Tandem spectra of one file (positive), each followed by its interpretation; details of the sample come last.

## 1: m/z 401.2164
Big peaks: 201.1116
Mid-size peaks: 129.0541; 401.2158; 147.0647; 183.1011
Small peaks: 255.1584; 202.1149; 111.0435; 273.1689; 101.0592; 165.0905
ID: Composition C20H33O8+; not identified further. Class: Carboxylic acids and derivatives. Confidence 1.00. RT 528 s.
Peak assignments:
- 101.0592: C5H9O2+
- 111.0435: C6H7O2+
- 129.0541: C6H9O3+
- 147.0647: C6H11O4+
- 183.1011: C10H15O3+
- 201.1116: C10H17O4+
- 255.1584: C14H23O4+
- 273.1689: C14H25O5+
- 401.2158: precursor

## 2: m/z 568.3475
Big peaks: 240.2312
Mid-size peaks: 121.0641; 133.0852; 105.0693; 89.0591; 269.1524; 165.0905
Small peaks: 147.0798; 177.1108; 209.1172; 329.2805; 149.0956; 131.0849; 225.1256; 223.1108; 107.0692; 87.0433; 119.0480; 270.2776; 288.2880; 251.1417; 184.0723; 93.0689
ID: Composition C30H50NO9+; not identified further. Confidence 0.92. RT 529 s.
Peak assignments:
- 89.0591: C4H9O2+
- 105.0693: C8H9+
- 121.0641: C8H9O+
- 131.0849: C10H11+
- 147.0798: C10H11O+
- 149.0956: C10H13O+
- 165.0905: C10H13O2+
- 177.1108: C8H17O4+
- 223.1108: C16H15O+
- 225.1256: C16H17O+
- 240.2312: C15H30NO+
- 269.1524: C18H21O2+

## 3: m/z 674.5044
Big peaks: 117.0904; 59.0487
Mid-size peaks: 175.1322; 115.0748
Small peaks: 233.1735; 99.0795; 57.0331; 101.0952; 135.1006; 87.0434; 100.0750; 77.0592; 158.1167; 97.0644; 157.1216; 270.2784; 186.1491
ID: [M+NH4]+ of C33H68O12: PPG (11), CC(O)COC(C)COC(C)COC(C)COC(C)COC(C)COC(C)COC(C)COC(C)COC(C)COC(C)CO. Class: Organooxygen compounds. Confidence 0.92. RT 530 s.
Peak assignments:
- 57.0331: C3H5O+
- 59.0487: C3H7O+
- 99.0795: C6H11O+
- 101.0952: C6H13O+
- 115.0748: C6H11O2+
- 117.0904: C6H13O2+
- 175.1322: C9H19O3+
- 233.1735: C12H25O4+
Ranked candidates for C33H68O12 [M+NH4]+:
- 0.92 PPG (11), CC(O)COC(C)COC(C)COC(C)COC(C)COC(C)COC(C)COC(C)COC(C)COC(C)COC(C)CO
- 0.08 other

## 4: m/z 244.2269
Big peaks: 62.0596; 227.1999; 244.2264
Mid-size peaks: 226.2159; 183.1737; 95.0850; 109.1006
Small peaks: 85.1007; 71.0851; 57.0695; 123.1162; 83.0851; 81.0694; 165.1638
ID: [M+H]+ of N-lauroylethanolamine (C14H29NO2); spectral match. CCCCCCCCCCCC(=O)NCCO Chain, branch and double-bond positions are not determined. Class: Organic nitrogen compounds / Organonitrogen compounds. RT 532 s.
Peak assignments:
- 57.0695: C4H9+
- 62.0596: C2H8NO+
- 71.0851: C5H11+
- 81.0694: C6H9+
- 83.0851: C6H11+
- 85.1007: C6H13+
- 95.0850: C7H11+
- 109.1006: C8H13+
- 123.1162: C9H15+
- 183.1737: C12H23O+ (loss of C2H7NO)
- 226.2159: C14H28NO+ (loss of H2O)
- 227.1999: C14H27O2+ (loss of NH3)
- 244.2264: precursor

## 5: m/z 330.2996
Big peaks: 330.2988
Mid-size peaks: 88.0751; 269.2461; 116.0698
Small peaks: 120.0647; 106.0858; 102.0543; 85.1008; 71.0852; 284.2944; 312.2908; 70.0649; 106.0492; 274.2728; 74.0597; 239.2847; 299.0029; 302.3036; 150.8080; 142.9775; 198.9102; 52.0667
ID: Likely formula C19H39NO3 ([M+H]+, ion C19H40NO3+). Class: Fatty Acyls. Confidence 0.91. RT 535 s.
Peak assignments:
- 70.0649: C4H8N+
- 71.0852: C5H11+
- 85.1008: C6H13+
- 88.0751: C4H10NO+
- 102.0543: C4H8NO2+
- 106.0492: C3H8NO3+
- 106.0858: C4H12NO2+
- 116.0698: C5H10NO2+
- 120.0647: C4H10NO3+
- 269.2461: C17H33O2+ (loss of C2H7NO)
- 284.2944: C18H38NO+ (loss of CH2O2)
- 330.2988: precursor
Ranked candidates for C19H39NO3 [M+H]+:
- 0.53 N,N-bis(2-hydroxyethyl)pentadecanamide, CCCCCCCCCCCCCCC(=O)N(CCO)CCO
- 0.47 other

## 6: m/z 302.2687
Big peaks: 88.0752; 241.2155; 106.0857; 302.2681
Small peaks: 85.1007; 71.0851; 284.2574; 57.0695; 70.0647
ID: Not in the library, but it fragments like Lauryl diethanolamide (CCCCCCCCCCCC(=O)N(CCO)CCO) offset by +14.0157 = +CH2. That gives C17H35NO3 ([M+H]+). Most simply one more CH2 (methylated form or homolog), position undetermined. The formula is firmer than the structure. RT 540 s.
Peak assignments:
- 57.0695: C4H9+
- 70.0647: C4H8N+
- 71.0851: C5H11+
- 85.1007: C6H13+
- 88.0752: C4H10NO+
- 106.0857: C4H12NO2+
- 241.2155: C15H29O2+ (loss of C2H7NO)
- 284.2574: C17H34NO2+ (loss of H2O)
- 302.2681: precursor

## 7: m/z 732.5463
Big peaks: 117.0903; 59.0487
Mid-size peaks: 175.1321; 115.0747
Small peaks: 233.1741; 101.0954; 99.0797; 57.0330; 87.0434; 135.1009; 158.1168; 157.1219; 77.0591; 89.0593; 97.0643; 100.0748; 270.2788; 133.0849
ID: [M+NH4]+ of C36H74O13: PPG (12), CC(O)COC(C)COC(C)COC(C)COC(C)COC(C)COC(C)COC(C)COC(C)COC(C)COC(C)COC(C)CO. Class: Organooxygen compounds. Confidence 0.93. RT 549 s.
Peak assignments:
- 57.0330: C3H5O+
- 59.0487: C3H7O+
- 87.0434: C4H7O2+
- 99.0797: C6H11O+
- 101.0954: C6H13O+
- 115.0747: C6H11O2+
- 117.0903: C6H13O2+
- 135.1009: C6H15O3+
- 175.1321: C9H19O3+
- 233.1741: C12H25O4+
Ranked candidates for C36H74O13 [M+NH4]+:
- 0.93 PPG (12), CC(O)COC(C)COC(C)COC(C)COC(C)COC(C)COC(C)COC(C)COC(C)COC(C)COC(C)COC(C)CO
- 0.07 other

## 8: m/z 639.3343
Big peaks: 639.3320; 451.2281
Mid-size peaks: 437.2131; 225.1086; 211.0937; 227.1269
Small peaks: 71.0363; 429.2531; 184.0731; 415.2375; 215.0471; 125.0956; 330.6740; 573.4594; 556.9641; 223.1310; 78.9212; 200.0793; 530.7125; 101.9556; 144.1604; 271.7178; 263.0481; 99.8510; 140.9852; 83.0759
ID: Likely formula C31H52O12 ([M+Na]+, ion C31H52NaO12+). Class: Glycerolipids. Confidence 0.97. RT 553 s.
Peak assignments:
- 125.0956: C8H13O+
- 211.0937: C9H16NaO4+
- 225.1086: C10H18NaO4+
- 227.1269: C12H19O4+
- 437.2131: C21H34NaO8+
- 451.2281: C22H36NaO8+
- 639.3320: precursor

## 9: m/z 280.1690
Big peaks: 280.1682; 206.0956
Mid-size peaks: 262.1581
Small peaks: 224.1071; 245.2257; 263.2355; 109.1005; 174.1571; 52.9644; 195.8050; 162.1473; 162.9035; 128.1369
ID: Composition C19H22NO+; not identified further. Confidence 0.98. RT 571 s.
Peak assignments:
- 109.1005: C8H13+
- 206.0956: C15H12N+ (loss of C4H10O)
- 262.1581: C19H20N+ (loss of H2O)
- 280.1682: precursor

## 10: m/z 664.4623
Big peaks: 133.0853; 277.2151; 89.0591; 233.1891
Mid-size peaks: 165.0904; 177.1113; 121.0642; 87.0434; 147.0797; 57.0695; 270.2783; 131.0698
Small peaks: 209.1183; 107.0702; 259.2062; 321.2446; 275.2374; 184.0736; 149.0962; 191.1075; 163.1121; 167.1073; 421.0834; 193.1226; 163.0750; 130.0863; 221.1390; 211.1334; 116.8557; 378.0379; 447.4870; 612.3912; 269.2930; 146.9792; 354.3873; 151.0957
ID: Likely formula C34H62O11 ([M+NH4]+, ion C34H66NO11+). Confidence 0.96. RT 577 s.
Peak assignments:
- 57.0695: C4H9+
- 87.0434: C4H7O2+
- 89.0591: C4H9O2+
- 107.0702: C4H11O3+
- 121.0642: C8H9O+
- 131.0698: C6H11O3+
- 147.0797: C10H11O+
- 149.0962: C10H13O+
- 163.0750: C10H11O2+
- 165.0904: C10H13O2+
- 177.1113: C8H17O4+
- 233.1891: C16H25O+
- 270.2783: C17H36NO+
- 277.2151: C18H29O2+
Ranked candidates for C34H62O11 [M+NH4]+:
- 0.48 Oxtoxynol-10, CC(C)(C)CC(C)(C)c1ccc(OCCOCCOCCOCCOCCOCCOCCOCCOCCOCCO)cc1
- 0.10 CCCCCCCCc1ccc(OCCOCCOCCOCCOCCOCCOCCOCCOCCOCCO)cc1
- 0.42 other

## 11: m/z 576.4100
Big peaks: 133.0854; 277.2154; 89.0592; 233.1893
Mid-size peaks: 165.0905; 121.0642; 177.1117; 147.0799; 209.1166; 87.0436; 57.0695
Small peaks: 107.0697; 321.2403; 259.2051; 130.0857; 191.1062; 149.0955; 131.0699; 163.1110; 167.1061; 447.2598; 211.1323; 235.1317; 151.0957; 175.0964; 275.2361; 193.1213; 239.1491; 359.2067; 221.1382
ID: Composition C30H58NO9+; not identified further. Confidence 1.00. RT 578 s.
Peak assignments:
- 57.0695: C4H9+
- 87.0436: C4H7O2+
- 89.0592: C4H9O2+
- 107.0697: C4H11O3+
- 121.0642: C8H9O+
- 131.0699: C6H11O3+
- 147.0799: C10H11O+
- 149.0955: C10H13O+
- 165.0905: C10H13O2+
- 177.1117: C8H17O4+
- 191.1062: C12H15O2+
- 209.1166: C12H17O3+
- 233.1893: C16H25O+
- 259.2051: C18H27O+
- 277.2154: C18H29O2+

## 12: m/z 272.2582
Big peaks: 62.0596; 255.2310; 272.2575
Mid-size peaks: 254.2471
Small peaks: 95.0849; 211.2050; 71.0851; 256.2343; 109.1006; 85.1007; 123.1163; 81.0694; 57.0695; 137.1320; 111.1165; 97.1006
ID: Level 3: NAE 14:0 | C16H33NO2 | [M+H]+. RT 579 s.
Peak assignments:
- 62.0596: C2H8NO+
- 71.0851: C5H11+
- 85.1007: C6H13+
- 95.0849: C7H11+
- 109.1006: C8H13+
- 123.1163: C9H15+
- 211.2050: C14H27O+ (loss of C2H7NO)
- 254.2471: C16H32NO+ (loss of H2O)
- 255.2310: C16H31O2+ (loss of NH3)
- 272.2575: precursor

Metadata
Acquired on: LTQ Orbitrap Elite
Method: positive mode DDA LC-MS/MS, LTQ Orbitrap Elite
Run type: blank
Dataset: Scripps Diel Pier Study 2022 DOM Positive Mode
